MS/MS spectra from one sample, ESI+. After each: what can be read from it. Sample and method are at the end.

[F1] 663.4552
# Minor [up to 10%]
661.4852, 661.4362, 609.3992, 553.3425, 497.2761, 465.2610, 440.2101, 383.1409 [C22H24O4P+], 325.1648, 311.2978, 283.1164, 271.1148, 249.1134, 221.1147, 209.0771, 197.0803, 181.0816, 136.0627, 132.9884, 123.0403
# Intermediate [10 to 30%]
663.4551 [precursor], 608.3952
# Dominant [over 30%]
607.3923 [C38H56O4P+ (C4H8 lost)], 552.3337, 551.3306 [C34H48O4P+], 496.2706, 495.2680, 439.2059
Assignment: Neutral formula C42H63O4P ([M+H]+); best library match Tris(2,4-di-tert-butylphenyl)phosphate, SMILES c1(C(C)(C)C)cc(C(C)(C)C)ccc1OP(=O)(Oc1ccc(C(C)(C)C)cc1C(C)(C)C)Oc1ccc(C(C)(C)C)cc1C(C)(C)C. Compound class: Organic acids and derivatives / Organic phosphoric acids and derivatives. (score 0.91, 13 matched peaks). tR 712 s.

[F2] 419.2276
# Minor [up to 10%]
292.2271, 275.2221, 261.1107, 203.1165, 202.1160, 184.1019, 130.0575, 102.0647, 83.0491 [C5H7O+]
# Intermediate [10 to 30%]
274.2174, 183.1014 [C10H15O3+], 147.0648 [C6H11O4+]
# Dominant [over 30%]
201.1121 [C10H17O4+], 129.0547 [C6H9O3+], 111.0442 [C6H7O2+], 101.0598 [C5H9O2+]
Assignment: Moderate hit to (AA-BD)2 linear, O(CCCCOC(=O)CCCCC(=O)OCCCCO)C(=O)CCCCC(=O)O; C20H34O9 as [M+H]+. The formula is firmer than the structure. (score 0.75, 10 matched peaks). tR 307 s.

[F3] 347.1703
# Minor [up to 10%]
189.0452, 147.0643 [C6H11O4+], 130.0558
# Intermediate [10 to 30%]
345.1931, 183.1035, 112.0480, 83.0494 [C5H7O+]
# Dominant [over 30%]
201.1128 [C10H17O4+], 129.0529, 111.0440 [C6H7O2+], 101.0597 [C5H9O2+]
Assignment: C16H27O8+; most likely C16H26O8 as [M+H]+. No structure assigned. Confidence 0.90. tR 282 s.
Possible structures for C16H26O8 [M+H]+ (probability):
- 6-[4-(5-carboxypentanoyloxy)butoxy]-6-oxohexanoic acid, O=C(O)CCCCC(=O)OCCCCOC(=O)CCCCC(=O)O 46%
- 6-[3-(5-carboxypentanoyloxy)butoxy]-6-oxohexanoic acid, CC(CCOC(=O)CCCCC(=O)O)OC(=O)CCCCC(=O)O 15%
- CC(COC(=O)CCCCC(=O)O)COC(=O)CCCCC(=O)O 5%
- something else 34%

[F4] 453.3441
# Minor [up to 10%]
417.3213 [C24H41N4O2+ (2 H2O lost)], 337.2260, 335.2472, 327.2841, 308.2702 [C18H34N3O+], 229.1604, 228.1593 [C12H22NO3+], 227.1964, 227.1767, 211.1519, 183.1565, 140.0723, 139.0862 [C7H11N2O+], 128.0706 [C6H10NO2+], 112.0734, 111.0450, 101.1156, 83.0860
# Intermediate [10 to 30%]
436.3360, 336.2297, 326.2819, 226.1919 [C12H24N3O+], 182.1542 [C11H20NO+]
# Dominant [over 30%]
453.3432 [precursor], 435.3326 [C24H43N4O3+ (H2O lost)], 210.1491 [C12H20NO2+], 209.1649 [C12H21N2O+], 100.1123 [C6H14N+]
Assignment: The ion is C24H45N4O4+. Class: Lactams. Confidence 1.00. tR 231 s.

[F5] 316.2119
# Minor [up to 10%]
185.1703, 184.1702, 179.0455, 149.0610, 128.1077 [C7H14NO+], 124.1184, 121.1023, 115.0387 [C5H7O3+], 103.0947, 96.0887, 85.0809, 84.0824
# Intermediate [10 to 30%]
316.2110 [precursor], 81.0700 [C6H9+]
# Dominant [over 30%]
123.1166 [C9H15+], 102.0913 [C5H12NO+]
Assignment: C16H30NO5+; most likely C16H29NO5 as [M+H]+. No structure assigned. Confidence 0.91. tR 166 s.
Possible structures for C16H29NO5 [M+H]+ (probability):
- COC(=O)CCC(=O)OCCN1C(C)(C)CC(O)CC1(C)C 11%
- CC1(C)CC(OC(=O)CCCC(=O)O)CC(C)(C)N1CCO (in silico) 3%
- COC(=O)CCC(=O)OC1CC(C)(C)N(CCO)C(C)(C)C1 (in silico) 3%
- something else 83%

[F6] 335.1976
# Minor [up to 10%]
313.2015, 244.1433, 243.1364, 232.1388, 231.1364, 229.1183, 151.0717, 139.0721, 127.0731, 107.0835, 103.0546, 79.0543
# Intermediate [10 to 30%]
335.1983 [precursor], 106.0725
# Dominant [over 30%]
105.0695 [C8H9+]
Assignment: C19H23N6+; most likely C19H22N6 as [M+H]+. No structure assigned. Confidence 0.98. tR 328 s.
Possible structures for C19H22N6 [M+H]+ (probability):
- 2-N,4-N-bis(2-phenylethyl)-1,3,5-triazine-2,4,6-triamine, Nc1nc(NCCc2ccccc2)nc(NCCc2ccccc2)n1 5%
- Cc1ccccc1CNc1nc(N)nc(NCc2ccccc2C)n1 (in silico) 5%
- Cc1ccc(CNc2nc(N)nc(NCc3ccc(C)cc3)n2)cc1 (in silico) 3%
- something else 87%

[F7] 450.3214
# Minor [up to 10%]
254.2058, 243.2120, 238.1439 [C13H20NO3+], 227.1771, 187.1500, 163.1482 [C12H19+], 107.0850 [C8H11+]
# Intermediate [10 to 30%]
340.2704, 255.2090, 215.1795 [C16H23+], 199.1472 [C15H19+], 189.1644 [C14H21+], 177.1284, 175.1487 [C13H19+], 163.1112 [C11H15O+], 161.1323 [C12H17+], 159.1159 [C12H15+], 158.0808 [C7H12NO3+], 149.1321 [C11H17+], 147.1167 [C11H15+], 135.1172 [C10H15+], 133.1011 [C10H13+], 121.1013 [C9H13+]
# Dominant [over 30%]
415.3038, 414.3007 [C26H40NO3+ (2 H2O lost)], 339.2688 [C24H35O+], 321.2571 [C24H33+], 201.1641 [C15H21+]
Assignment: Level 3: C26H43NO5 | [M+H]+ | Glycoursodeoxycholic acid or isomer | CC(CCC(=O)NCC(=O)O)C1CCC2C3C(O)CC4CC(O)CCC4(C)C3CCC12C Ambiguous: glycodeoxycholic acid (CC(CCC(=O)NCC(=O)O)C1CCC2C3CCC4CC(O)CCC4(C)C3CC(O)C12C) fits too. Compound class: Steroids and steroid derivatives. tR 348 s.

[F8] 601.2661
# Minor [up to 10%]
599.1305, 478.2921, 303.1320, 301.1560, 286.1248, 271.1482, 243.1125, 109.1051
# Intermediate [10 to 30%]
300.1440, 285.1234 [C16H17N2O3+]
# Dominant [over 30%]
299.1396 [C17H19N2O3+]
Assignment: The ion is C33H37N4O7+. Confidence 0.95. tR 337 s.

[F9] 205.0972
# Minor [up to 10%]
189.0750, 171.0636, 160.0938, 160.0753, 155.0601, 147.0629, 145.0833, 144.0452, 140.0491, 133.0846, 131.0696, 127.0539 [C10H7+ (CH6N2O2 lost)], 119.0686, 116.0572, 103.0539, 91.0548 [C7H7+]
# Intermediate [10 to 30%]
188.0705 [C11H10NO2+ (NH3 lost)], 170.0601 [C11H8NO+ (H2O + NH3 lost)], 159.0919 [C10H11N2+ tryptophan immonium], 142.0648 [C10H8N+ (CH5NO2 lost)], 132.0806 [C9H10N+ (piece *Cc1c[nH]c2ccccc12)], 130.0650 [C9H8N+ indolylmethyl (quinolinium)], 117.0586, 115.0543 [C9H7+ (C2H6N2O2 lost)]
# Dominant [over 30%]
146.0600 [C9H8NO+ (C2H5NO lost)], 144.0803 [C10H10N+ (CH3NO2 lost)], 143.0726 [C10H9N+•], 118.0651 [C8H8N+ (piece *c1c[nH]c2ccccc12)]
Assignment: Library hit: Tryptophan; C11H12N2O2; [M+H]+; NC(Cc1c[nH]c2ccccc12)C(=O)O. Belongs to Organoheterocyclic compounds / Indoles and derivatives. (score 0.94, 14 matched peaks). tR 56 s.

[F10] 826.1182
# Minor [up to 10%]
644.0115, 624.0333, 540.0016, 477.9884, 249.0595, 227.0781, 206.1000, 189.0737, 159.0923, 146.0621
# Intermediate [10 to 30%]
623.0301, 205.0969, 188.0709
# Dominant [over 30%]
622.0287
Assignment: Unknown. tR 60 s.

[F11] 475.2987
# Minor [up to 10%]
473.3376, 419.2364, 365.1804, 309.1130
# Intermediate [10 to 30%]
364.1753, 308.1139, 252.0517
# Dominant [over 30%]
363.1720 [C20H28O4P+], 307.1112, 251.0477 [C12H12O4P+]
Assignment: C28H44O4P+; most likely C28H43O4P as [M+H]+. No structure assigned. Class: Organic phosphoric acids and derivatives. Confidence 0.90. tR 505 s.
Possible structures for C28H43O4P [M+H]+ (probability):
- bis(2,4-ditert-butylphenyl) hydrogen phosphate, CC(C)(C)c1ccc(OP(=O)(O)Oc2ccc(C(C)(C)C)cc2C(C)(C)C)c(C(C)(C)C)c1 30%
- bis(2,6-ditert-butylphenyl) hydrogen phosphate, CC(C)(C)c1cccc(C(C)(C)C)c1OP(=O)(O)Oc1c(C(C)(C)C)cccc1C(C)(C)C 7%
- CC(C)(C)CC(C)(C)c1ccc(OP(=O)(O)Oc2ccc(C(C)(C)CC(C)(C)C)cc2)cc1 4%
- bis(3,5-ditert-butylphenyl) hydrogen phosphate, CC(C)(C)c1cc(OP(=O)(O)Oc2cc(C(C)(C)C)cc(C(C)(C)C)c2)cc(C(C)(C)C)c1 3%
- something else 56%

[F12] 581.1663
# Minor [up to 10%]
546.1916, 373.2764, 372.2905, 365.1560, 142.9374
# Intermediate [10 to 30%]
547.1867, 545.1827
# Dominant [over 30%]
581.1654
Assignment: No annotation. tR 299 s.

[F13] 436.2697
# Minor [up to 10%]
434.2503, 419.2646, 418.2583 [C24H36NO5+ (H2O lost)], 309.2271, 308.2219 [C18H30NO3+], 292.2133, 291.2170, 275.2226, 272.2016 [C18H26NO+], 262.2204, 246.2191
# Intermediate [10 to 30%]
290.2117 [C18H28NO2+], 274.2184
# Dominant [over 30%]
436.2708 [precursor]
Assignment: The ion is C24H38NO6+. Confidence 0.99. tR 290 s.

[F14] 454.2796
# Minor [up to 10%]
437.2761, 308.2179, 292.2216, 262.2176, 210.1491, 178.1270
# Intermediate [10 to 30%]
436.2708 [C24H38NO6+ (H2O lost)], 291.2174
# Dominant [over 30%]
454.2807 [precursor], 290.2114 [C18H28NO2+]
Assignment: The ion is C24H40NO7+. Confidence 0.97. tR 269 s.

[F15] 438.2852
# Minor [up to 10%]
436.2618, 420.2715, 418.2687, 272.2006 [C18H26NO+], 177.1114, 140.0688
# Intermediate [10 to 30%]
292.2266 [C18H30NO2+], 275.2183, 133.0857
# Dominant [over 30%]
438.2851 [precursor], 274.2164 [C18H28NO+]
Assignment: Ion formula probably C24H40NO6+. Confidence 0.57. tR 279 s.

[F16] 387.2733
# Minor [up to 10%]
223.1429, 196.1296, 179.1230
# Intermediate [10 to 30%]
206.1351, 178.1204 [C9H17NNaO+]
# Dominant [over 30%]
205.1310 [C10H18N2NaO+]
Assignment: The ion is C20H36N4NaO2+. Confidence 0.98. tR 250 s.

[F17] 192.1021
# Minor [up to 10%]
182.0743, 174.0915 [C11H12NO+ (H2O lost)], 164.0708 [C9H10NO2+ (C2H4 lost)], 151.0940, 148.0757, 135.0646, 132.0831, 131.0714, 122.0602 [C7H8NO+ (C4H6O lost)], 121.0891, 120.0837, 117.0572, 109.0858, 106.0651 [C7H8N+ (C4H6O2 lost)], 105.0702, 84.9596
# Intermediate [10 to 30%]
181.0736, 149.0830 [C9H11NO+•], 135.0445 [C8H7O2+ (C3H7N lost)], 108.0812 [C7H10N+ (C4H4O2 lost)], 107.0724 [C7H9N+•], 107.0490 [C7H7O+ (C4H7NO lost)]
# Dominant [over 30%]
192.1018 [precursor], 150.0913 [C9H12NO+ (C2H2O lost)], 134.0597 [C8H8NO+ (C3H6O lost)]
Assignment: The ion is C11H14NO2+. Class: Pyridines and derivatives. Confidence 1.00. tR 171 s.

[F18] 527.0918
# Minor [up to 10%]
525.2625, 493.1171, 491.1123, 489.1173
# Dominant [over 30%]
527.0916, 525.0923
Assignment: No annotation. tR 363 s.

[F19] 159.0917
# Minor [up to 10%]
159.0924 [precursor], 143.0717, 132.0432, 116.9743, 105.0709 [C8H9+ (C2H2N2 lost)], 91.0550 [C7H7+ (C3H4N2 lost)], 84.9610
# Intermediate [10 to 30%]
157.0749, 131.0700, 118.0644 [C8H8N+ (C2H3N lost)], 116.0550, 103.0536 [C8H7+ (C2H4N2 lost)]
# Dominant [over 30%]
142.0643 [C10H8N+ (NH3 lost)], 132.0806 [C9H10N+ (HCN lost)], 130.0655 [C9H8N+ (CH3N lost)], 117.0570 [C8H7N+•], 115.0536 [C9H7+ (CH4N2 lost)]
Assignment: C10H11N2+; most likely C10H10N2 as [M+H]+. No structure assigned. Confidence 0.94. tR 59 s.
Possible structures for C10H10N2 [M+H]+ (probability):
- 1,2,3,4-tetrahydropyrrolo[2,3-b]indole, c1ccc2c3c([nH]c2c1)NCC3 39%
- 3-(aziridin-2-yl)-1H-indole, c1ccc2c(C3CN3)c[nH]c2c1 10%
- 2-(1H-indol-3-yl)ethanimine, N=CCc1c[nH]c2ccccc12 6%
- something else 45%

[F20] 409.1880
# Minor [up to 10%]
249.0554, 206.1025, 189.0760, 170.0610, 147.0613, 145.0825, 144.0809 [C10H10N+]
# Intermediate [10 to 30%]
205.0955, 159.0930, 146.0596 [C9H8NO+]
# Dominant [over 30%]
188.0706 [C11H10NO2+]
Assignment: The ion is C22H25N4O4+. Class: Indoles and derivatives. Confidence 0.99. tR 60 s.
Possible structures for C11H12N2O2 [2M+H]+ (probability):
- Tryptophan, NC(Cc1c[nH]c2ccccc12)C(=O)O 30%
- something else 70%

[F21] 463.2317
# Minor [up to 10%]
461.2575, 316.2631, 288.2031, 285.1844 [C19H25O2+], 269.1880, 246.1575, 227.1416, 218.1254, 206.1253, 203.1072 [C13H15O2+], 179.1051, 175.0758 [C11H11O2+], 163.0746 [C10H11O2+], 159.0287 [C6H7O5+], 149.0591 [C9H9O2+], 142.0217, 123.0082, 95.0127 [C5H3O2+]
# Intermediate [10 to 30%]
245.1539 [C16H21O2+], 231.1382 [C15H19O2+], 192.1101, 165.0903 [C10H13O2+], 113.0239 [C5H5O3+]
# Dominant [over 30%]
287.2017 [C19H27O2+], 217.1227 [C14H17O2+], 205.1224 [C13H17O2+], 191.1066 [C12H15O2+], 141.0181 [C6H5O4+]
Assignment: The ion is C25H35O8+. Confidence 0.98. tR 356 s.

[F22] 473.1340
# Minor [up to 10%]
437.1139 [C18H21N4O7S+ (2 H2O lost)], 354.0924, 319.0683, 312.0828, 286.0935, 255.1062, 245.1023, 236.0919 [C12H14NO4+], 236.0325, 157.0802, 135.0661, 134.0600 [C8H8NO+], 124.0406, 122.0592 [C7H8NO+], 121.0507 [C5H5N4+], 97.0284 [C5H5O2+], 92.0508, 85.0287 [C4H5O2+]
# Intermediate [10 to 30%]
318.0649 [C12H16NO7S+], 254.1016 [C12H16NO5+], 218.0252, 156.0107 [C6H6NO2S+], 145.0492 [C6H9O4+]
# Dominant [over 30%]
473.1327 [precursor], 353.0914, 311.0809 [C12H15N4O4S+], 156.0768 [C6H10N3O2+], 108.0446 [C6H6NO+]
Assignment: C18H25N4O9S+; most likely C18H24N4O9S as [M+H]+. No structure assigned. Class: Benzene and substituted derivatives. Confidence 0.99. tR 221 s.
Possible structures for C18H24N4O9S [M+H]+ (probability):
- COc1cc(NS(=O)(=O)c2ccc(NC3OC(CO)C(O)C(O)C3O)cc2)nc(OC)n1 (in silico) 18%
- something else 82%

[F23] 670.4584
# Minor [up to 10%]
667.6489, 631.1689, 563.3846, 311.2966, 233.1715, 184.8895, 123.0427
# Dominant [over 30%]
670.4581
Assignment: No annotation. tR 559 s.

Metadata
Organism: Homo sapiens
Instrument: maXis
Preparation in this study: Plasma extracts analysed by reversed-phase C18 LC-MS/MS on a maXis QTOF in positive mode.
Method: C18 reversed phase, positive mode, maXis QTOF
Material: blood plasma
Project: ONR - Human-Plasma - QTOF
